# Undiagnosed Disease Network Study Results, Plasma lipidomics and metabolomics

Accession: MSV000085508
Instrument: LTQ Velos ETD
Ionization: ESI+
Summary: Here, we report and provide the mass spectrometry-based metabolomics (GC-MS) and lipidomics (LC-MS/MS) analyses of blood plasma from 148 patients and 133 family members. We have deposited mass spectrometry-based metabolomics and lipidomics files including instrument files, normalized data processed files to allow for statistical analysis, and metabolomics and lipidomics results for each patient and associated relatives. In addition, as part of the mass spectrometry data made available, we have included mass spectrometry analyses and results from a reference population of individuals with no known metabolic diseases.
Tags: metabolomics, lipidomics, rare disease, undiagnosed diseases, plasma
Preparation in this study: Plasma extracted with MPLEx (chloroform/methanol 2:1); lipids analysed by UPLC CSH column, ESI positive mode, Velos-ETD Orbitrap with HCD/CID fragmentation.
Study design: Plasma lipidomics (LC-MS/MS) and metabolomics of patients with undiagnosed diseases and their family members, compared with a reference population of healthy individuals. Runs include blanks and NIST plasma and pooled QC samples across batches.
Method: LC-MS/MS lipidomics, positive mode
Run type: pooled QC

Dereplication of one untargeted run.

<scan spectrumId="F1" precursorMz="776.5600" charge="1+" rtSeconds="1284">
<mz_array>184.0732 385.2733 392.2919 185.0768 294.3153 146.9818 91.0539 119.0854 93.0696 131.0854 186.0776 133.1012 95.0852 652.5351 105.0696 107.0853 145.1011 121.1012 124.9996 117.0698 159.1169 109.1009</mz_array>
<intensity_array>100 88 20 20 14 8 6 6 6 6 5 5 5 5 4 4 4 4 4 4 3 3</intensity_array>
<annotation>"C5H15NO4P+" "C25H37O3+" "C20H43NO4P+" "" "C20H40N+" "" "C7H7+" "C9H11+" "C7H9+" "C10H11+" "" "C10H13+" "C7H11+" "" "C8H9+" "C8H11+" "C11H13+" "" "" "" "" ""</annotation>
</scan>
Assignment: Composition C45H79NO7P+; not identified further. (p = 0.99)

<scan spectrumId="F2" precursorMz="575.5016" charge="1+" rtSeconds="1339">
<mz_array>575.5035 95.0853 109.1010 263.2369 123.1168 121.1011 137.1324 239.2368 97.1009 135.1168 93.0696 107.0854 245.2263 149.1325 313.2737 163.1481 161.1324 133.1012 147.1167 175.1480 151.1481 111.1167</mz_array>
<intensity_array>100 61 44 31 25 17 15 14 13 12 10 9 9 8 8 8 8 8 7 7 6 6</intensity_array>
<annotation>"C37H67O4+ (precursor)" "C7H11+" "C8H13+" "C18H31O+" "C9H15+" "C9H13+" "C10H17+" "C16H31O+" "C7H13+" "C10H15+" "C7H9+" "C8H11+" "C18H29+" "C11H17+" "C19H37O3+" "C12H19+" "C12H17+" "C10H13+" "C11H15+" "C13H19+" "C11H19+" "C8H15+"</annotation>
</scan>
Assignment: Composition C37H67O4+; not identified further. Class: Glycerolipids. (p = 0.99)

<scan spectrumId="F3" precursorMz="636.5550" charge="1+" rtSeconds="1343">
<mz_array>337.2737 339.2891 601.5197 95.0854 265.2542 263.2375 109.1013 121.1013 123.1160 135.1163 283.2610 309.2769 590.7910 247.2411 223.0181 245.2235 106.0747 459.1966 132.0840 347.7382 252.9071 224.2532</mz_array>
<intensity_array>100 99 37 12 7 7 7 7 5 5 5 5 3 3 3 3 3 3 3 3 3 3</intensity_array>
<annotation>"C21H37O3+" "C21H39O3+" "C39H69O4+ (H2O + NH3 lost)" "C7H11+" "" "C18H31O+" "C8H13+" "C9H13+" "C9H15+" "C10H15+" "" "" "" "" "" "" "" "" "" "" "" ""</annotation>
</scan>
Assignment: Level 3: DG 18:1_18:2 | C39H70O5 | [M+NH4]+.

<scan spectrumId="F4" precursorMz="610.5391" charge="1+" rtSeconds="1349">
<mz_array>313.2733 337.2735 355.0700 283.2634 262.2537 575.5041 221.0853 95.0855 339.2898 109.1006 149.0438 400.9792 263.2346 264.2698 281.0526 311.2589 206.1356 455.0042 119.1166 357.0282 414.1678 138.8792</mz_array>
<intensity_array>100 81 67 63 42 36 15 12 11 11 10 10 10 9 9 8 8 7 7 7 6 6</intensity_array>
<annotation>"C19H37O3+" "C21H37O3+" "" "C18H35O2+" "C18H32N+" "C37H67O4+ (H2O + NH3 lost)" "" "C7H11+" "C21H39O3+" "C8H13+" "C5H9O5+" "" "" "" "" "C19H35O3+" "" "" "" "" "" ""</annotation>
</scan>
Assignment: Composition C37H72NO5+; not identified further. (p = 0.99)

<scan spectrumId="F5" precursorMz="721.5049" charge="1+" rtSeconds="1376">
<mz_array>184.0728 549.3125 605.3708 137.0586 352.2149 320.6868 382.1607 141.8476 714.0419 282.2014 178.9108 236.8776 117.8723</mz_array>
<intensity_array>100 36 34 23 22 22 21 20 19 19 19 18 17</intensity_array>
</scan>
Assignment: Unknown.

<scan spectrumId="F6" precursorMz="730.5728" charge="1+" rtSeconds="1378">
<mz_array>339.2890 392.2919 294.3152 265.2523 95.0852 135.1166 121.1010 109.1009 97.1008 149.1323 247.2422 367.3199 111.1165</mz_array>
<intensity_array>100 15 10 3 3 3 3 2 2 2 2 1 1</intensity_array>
<annotation>"C21H39O3+" "C20H43NO4P+" "C20H40N+" "" "" "" "" "" "" "" "" "" ""</annotation>
</scan>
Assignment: Composition C41H81NO7P+; not identified further. (p = 1.00)

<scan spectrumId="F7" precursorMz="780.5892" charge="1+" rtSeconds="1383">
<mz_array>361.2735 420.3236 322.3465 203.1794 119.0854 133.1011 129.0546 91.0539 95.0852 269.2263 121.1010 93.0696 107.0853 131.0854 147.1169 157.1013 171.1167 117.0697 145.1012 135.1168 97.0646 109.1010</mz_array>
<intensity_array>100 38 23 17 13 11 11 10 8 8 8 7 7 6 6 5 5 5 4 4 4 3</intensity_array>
<annotation>"C23H37O3+" "C22H47NO4P+" "C22H44N+" "C15H23+" "C9H11+" "C10H13+" "C6H9O3+" "C7H7+" "C7H11+" "C20H29+" "C9H13+" "C7H9+" "C8H11+" "C10H11+" "C11H15+" "C12H13+" "C13H15+" "C9H9+" "" "" "" ""</annotation>
</scan>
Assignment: Composition C45H83NO7P+; not identified further. Class: Glycerophospholipids. (p = 1.00)

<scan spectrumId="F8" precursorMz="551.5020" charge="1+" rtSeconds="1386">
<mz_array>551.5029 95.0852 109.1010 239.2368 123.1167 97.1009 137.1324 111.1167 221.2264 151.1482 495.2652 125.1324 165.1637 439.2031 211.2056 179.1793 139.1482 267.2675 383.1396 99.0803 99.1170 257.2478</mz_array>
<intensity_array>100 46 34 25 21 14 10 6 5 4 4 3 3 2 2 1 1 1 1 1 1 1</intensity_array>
<annotation>"C35H67O4+ (precursor)" "C7H11+" "C8H13+" "C16H31O+" "C9H15+" "C7H13+" "C10H17+" "C8H15+" "C16H29+" "C11H19+" "" "C9H17+" "C12H21+" "" "C14H27O+" "" "" "" "" "" "" ""</annotation>
</scan>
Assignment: Composition C35H67O4+; not identified further. (p = 1.00)

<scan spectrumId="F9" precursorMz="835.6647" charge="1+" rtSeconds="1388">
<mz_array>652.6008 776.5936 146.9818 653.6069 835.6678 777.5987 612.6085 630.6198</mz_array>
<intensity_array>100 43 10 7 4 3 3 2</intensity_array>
<annotation>"" "C44H84NNaO6P+ (C3H9N lost)" "C2H5NaO4P+" "" "C47H93N2NaO6P+ (precursor)" "" "" ""</annotation>
</scan>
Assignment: Lipid SM 42:2;O2 (C47H93N2O6P, [M+Na]+); chains and positions are not fixed. (p = 0.94)

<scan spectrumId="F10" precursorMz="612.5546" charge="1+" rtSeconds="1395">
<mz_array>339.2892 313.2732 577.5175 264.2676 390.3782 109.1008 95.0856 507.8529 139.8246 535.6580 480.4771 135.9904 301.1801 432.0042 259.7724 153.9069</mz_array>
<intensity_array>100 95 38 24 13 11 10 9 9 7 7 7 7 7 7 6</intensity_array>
<annotation>"C21H39O3+" "C19H37O3+" "C37H69O4+ (H2O + NH3 lost)" "C18H34N+" "" "C8H13+" "C7H11+" "" "" "" "C31H62NO2+" "" "" "" "" ""</annotation>
</scan>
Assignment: Composition C37H74NO5+; not identified further. (p = 1.00)

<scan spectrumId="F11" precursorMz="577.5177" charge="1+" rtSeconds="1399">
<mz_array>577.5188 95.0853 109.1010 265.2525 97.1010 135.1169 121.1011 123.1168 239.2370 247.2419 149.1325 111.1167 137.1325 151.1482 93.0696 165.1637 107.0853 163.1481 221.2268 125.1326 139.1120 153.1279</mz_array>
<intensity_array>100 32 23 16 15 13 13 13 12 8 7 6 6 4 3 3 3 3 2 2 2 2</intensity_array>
<annotation>"C37H69O4+ (precursor)" "C7H11+" "C8H13+" "C18H33O+" "C7H13+" "C10H15+" "C9H13+" "C9H15+" "C16H31O+" "C18H31+" "C11H17+" "C8H15+" "C10H17+" "C11H19+" "C7H9+" "C12H21+" "C8H11+" "C12H19+" "C16H29+" "C9H17+" "C9H15O+" "C10H17O+"</annotation>
</scan>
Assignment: Composition C37H69O4+; not identified further. Class: Glycerolipids. (p = 1.00)

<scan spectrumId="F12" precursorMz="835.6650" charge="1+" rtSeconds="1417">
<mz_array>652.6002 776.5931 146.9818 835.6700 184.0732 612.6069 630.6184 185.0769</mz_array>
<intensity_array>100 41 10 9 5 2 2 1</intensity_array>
<annotation>"" "C44H84NNaO6P+ (C3H9N lost)" "C2H5NaO4P+" "C47H93N2NaO6P+ (precursor)" "" "" "" ""</annotation>
</scan>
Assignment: Lipid SM 42:2;O2 (C47H93N2O6P, [M+Na]+); chains and positions are not fixed. (p = 0.94)

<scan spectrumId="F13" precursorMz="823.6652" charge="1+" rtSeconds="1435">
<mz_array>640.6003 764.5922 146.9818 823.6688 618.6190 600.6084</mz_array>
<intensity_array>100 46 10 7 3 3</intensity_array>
<annotation>"" "C43H84NNaO6P+ (C3H9N lost)" "C2H5NaO4P+" "C46H93N2NaO6P+ (precursor)" "" ""</annotation>
</scan>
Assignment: C46H93N2NaO6P+; most likely C46H93N2O6P as [M+Na]+. No structure assigned. (p = 0.92)

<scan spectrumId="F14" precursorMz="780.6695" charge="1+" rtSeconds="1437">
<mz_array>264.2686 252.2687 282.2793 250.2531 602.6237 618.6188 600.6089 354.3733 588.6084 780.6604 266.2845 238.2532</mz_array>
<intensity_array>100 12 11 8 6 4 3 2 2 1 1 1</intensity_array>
<annotation>"C18H34N+" "C17H34N+" "C18H36NO+" "C17H32N+" "C41H80NO+" "" "" "" "" "" "" ""</annotation>
</scan>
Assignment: C47H90NO7+; most likely C47H91NO8 as [M+H-H2O]+. No structure assigned. (p = 0.99)

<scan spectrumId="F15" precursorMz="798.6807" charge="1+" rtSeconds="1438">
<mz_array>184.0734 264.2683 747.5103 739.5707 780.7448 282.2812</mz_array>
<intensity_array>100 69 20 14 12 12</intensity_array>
<annotation>"" "C18H34N+" "" "" "" ""</annotation>
</scan>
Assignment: Fragments are those of a hexosylceramide. Mass fits HexCer 18:1;O2/23:0, C47H91NO8, as [M+H]+. Double-bond positions are not determined.

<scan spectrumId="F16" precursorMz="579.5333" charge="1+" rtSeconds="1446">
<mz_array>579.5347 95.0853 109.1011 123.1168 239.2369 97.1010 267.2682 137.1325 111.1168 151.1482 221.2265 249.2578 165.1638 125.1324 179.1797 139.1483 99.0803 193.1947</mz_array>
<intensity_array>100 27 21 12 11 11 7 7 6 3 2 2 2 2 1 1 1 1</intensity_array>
<annotation>"C37H71O4+ (precursor)" "C7H11+" "C8H13+" "C9H15+" "C16H31O+" "C7H13+" "C18H35O+" "C10H17+" "C8H15+" "C11H19+" "C16H29+" "C18H33+" "C12H21+" "C9H17+" "" "" "" ""</annotation>
</scan>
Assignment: Composition C37H71O4+; not identified further. (p = 1.00)

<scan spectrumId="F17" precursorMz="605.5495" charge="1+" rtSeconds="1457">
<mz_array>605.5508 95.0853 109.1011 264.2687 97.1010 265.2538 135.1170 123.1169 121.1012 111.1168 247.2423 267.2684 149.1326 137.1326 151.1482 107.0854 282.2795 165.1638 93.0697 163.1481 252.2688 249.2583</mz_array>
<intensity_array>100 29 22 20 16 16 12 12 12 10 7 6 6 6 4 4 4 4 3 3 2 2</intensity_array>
<annotation>"C39H73O4+ (precursor)" "C7H11+" "C8H13+" "" "C7H13+" "" "C10H15+" "C9H15+" "C9H13+" "C8H15+" "C18H31+" "C18H35O+" "C11H17+" "C10H17+" "C11H19+" "C8H11+" "" "C12H21+" "C7H9+" "C12H19+" "" "C18H33+"</annotation>
</scan>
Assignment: C39H73O4+; most likely C39H74O5 as [M+H-H2O]+. No structure assigned. (p = 0.94)

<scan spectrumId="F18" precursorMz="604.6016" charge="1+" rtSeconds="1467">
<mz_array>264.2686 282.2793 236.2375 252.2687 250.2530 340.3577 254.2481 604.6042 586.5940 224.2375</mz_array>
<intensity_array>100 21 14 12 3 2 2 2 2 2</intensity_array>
<annotation>"C18H34N+" "C18H36NO+" "C16H30N+" "C17H34N+" "" "" "" "C40H78NO2+ (precursor)" "" ""</annotation>
</scan>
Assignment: Cer 18:1;O2/22:0, C40H79NO3, [M+H-H2O]+; ceramide by its class-specific fragments.

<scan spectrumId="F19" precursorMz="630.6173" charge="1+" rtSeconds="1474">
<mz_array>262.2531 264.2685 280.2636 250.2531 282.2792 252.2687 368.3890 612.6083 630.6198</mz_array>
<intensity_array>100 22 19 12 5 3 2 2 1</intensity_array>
<annotation>"C18H32N+" "C18H34N+" "C18H34NO+" "C17H32N+" "C18H36NO+" "" "" "" "C42H80NO2+ (precursor)"</annotation>
</scan>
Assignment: Composition C42H80NO2+; not identified further. (p = 1.00)

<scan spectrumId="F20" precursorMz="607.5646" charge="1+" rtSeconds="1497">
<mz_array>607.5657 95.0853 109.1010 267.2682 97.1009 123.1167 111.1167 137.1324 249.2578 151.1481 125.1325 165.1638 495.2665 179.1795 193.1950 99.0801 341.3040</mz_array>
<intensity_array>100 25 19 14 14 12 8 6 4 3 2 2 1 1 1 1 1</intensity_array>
<annotation>"C39H75O4+ (precursor)" "C7H11+" "C8H13+" "C18H35O+" "C7H13+" "C9H15+" "C8H15+" "C10H17+" "C18H33+" "C11H19+" "C9H17+" "C12H21+" "" "C13H23+" "" "" ""</annotation>
</scan>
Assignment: Composition C39H75O4+; not identified further. Class: Glycerolipids. (p = 1.00)

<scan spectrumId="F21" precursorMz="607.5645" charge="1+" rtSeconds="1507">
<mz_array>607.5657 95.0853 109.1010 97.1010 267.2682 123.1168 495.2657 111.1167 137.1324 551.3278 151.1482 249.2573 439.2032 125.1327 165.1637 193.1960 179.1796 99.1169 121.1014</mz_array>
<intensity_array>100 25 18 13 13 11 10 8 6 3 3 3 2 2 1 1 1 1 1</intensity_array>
<annotation>"C39H75O4+ (precursor)" "C7H11+" "C8H13+" "C7H13+" "C18H35O+" "C9H15+" "" "C8H15+" "C10H17+" "" "C11H19+" "C18H33+" "" "C9H17+" "C12H21+" "" "" "" ""</annotation>
</scan>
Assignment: Composition C39H75O4+; not identified further. (p = 1.00)

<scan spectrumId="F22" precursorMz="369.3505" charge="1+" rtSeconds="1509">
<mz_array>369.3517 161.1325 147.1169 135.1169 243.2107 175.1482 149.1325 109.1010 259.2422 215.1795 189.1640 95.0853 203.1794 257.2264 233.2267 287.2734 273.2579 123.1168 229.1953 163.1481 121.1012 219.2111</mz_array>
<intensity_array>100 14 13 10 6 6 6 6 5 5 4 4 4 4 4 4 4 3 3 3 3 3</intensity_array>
<annotation>"C27H45+ (precursor)" "C12H17+" "C11H15+" "C10H15+" "C18H27+" "C13H19+" "C11H17+" "C8H13+" "C19H31+" "C16H23+" "C14H21+" "C7H11+" "C15H23+" "C19H29+" "C17H29+" "C21H35+ (C6H10 lost)" "C20H33+ (C7H12 lost)" "C9H15+" "C17H25+" "C12H19+" "C9H13+" "C16H27+"</annotation>
</scan>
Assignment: Composition C27H45+; not identified further. (p = 1.00)

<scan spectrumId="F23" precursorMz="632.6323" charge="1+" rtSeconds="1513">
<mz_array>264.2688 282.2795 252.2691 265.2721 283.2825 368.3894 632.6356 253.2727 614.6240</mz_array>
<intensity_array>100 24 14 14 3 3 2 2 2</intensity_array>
<annotation>"C18H34N+" "C18H36NO+" "C17H34N+" "" "" "" "C42H82NO2+ (precursor)" "" ""</annotation>
</scan>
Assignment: Composition C42H82NO2+; not identified further. Class: Sphingolipids. (p = 1.00)

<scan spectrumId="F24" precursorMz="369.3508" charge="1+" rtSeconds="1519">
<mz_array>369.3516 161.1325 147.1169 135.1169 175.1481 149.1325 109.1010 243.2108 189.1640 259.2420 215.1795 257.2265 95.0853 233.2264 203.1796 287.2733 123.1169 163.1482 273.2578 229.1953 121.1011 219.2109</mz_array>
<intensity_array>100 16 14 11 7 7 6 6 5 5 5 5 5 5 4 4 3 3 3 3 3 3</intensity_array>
<annotation>"C27H45+ (precursor)" "C12H17+" "C11H15+" "C10H15+" "C13H19+" "C11H17+" "C8H13+" "C18H27+" "C14H21+" "C19H31+" "C16H23+" "C19H29+" "C7H11+" "C17H29+" "C15H23+" "C21H35+ (C6H10 lost)" "C9H15+" "C12H19+" "C20H33+ (C7H12 lost)" "C17H25+" "C9H13+" "C16H27+"</annotation>
</scan>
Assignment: Composition C27H45+; not identified further. Class: Steroids and steroid derivatives. (p = 1.00)

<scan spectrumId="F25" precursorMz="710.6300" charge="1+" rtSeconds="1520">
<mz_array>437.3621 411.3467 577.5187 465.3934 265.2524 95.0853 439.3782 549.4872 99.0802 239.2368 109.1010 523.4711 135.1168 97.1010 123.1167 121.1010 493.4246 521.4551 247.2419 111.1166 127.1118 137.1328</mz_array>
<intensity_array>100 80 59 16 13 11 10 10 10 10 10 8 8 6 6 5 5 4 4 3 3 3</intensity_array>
<annotation>"C27H49O4+" "C25H47O4+" "C37H69O4+" "C29H53O4+" "C18H33O+" "C7H11+" "C27H51O4+" "C35H65O4+" "C6H11O+" "C16H31O+" "C8H13+" "C33H63O4+" "C10H15+" "C7H13+" "C9H15+" "C9H13+" "C31H57O4+" "C33H61O4+" "" "" "" ""</annotation>
</scan>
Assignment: Level 3: TG 40:1 | C43H80O6 | [M+NH4]+.
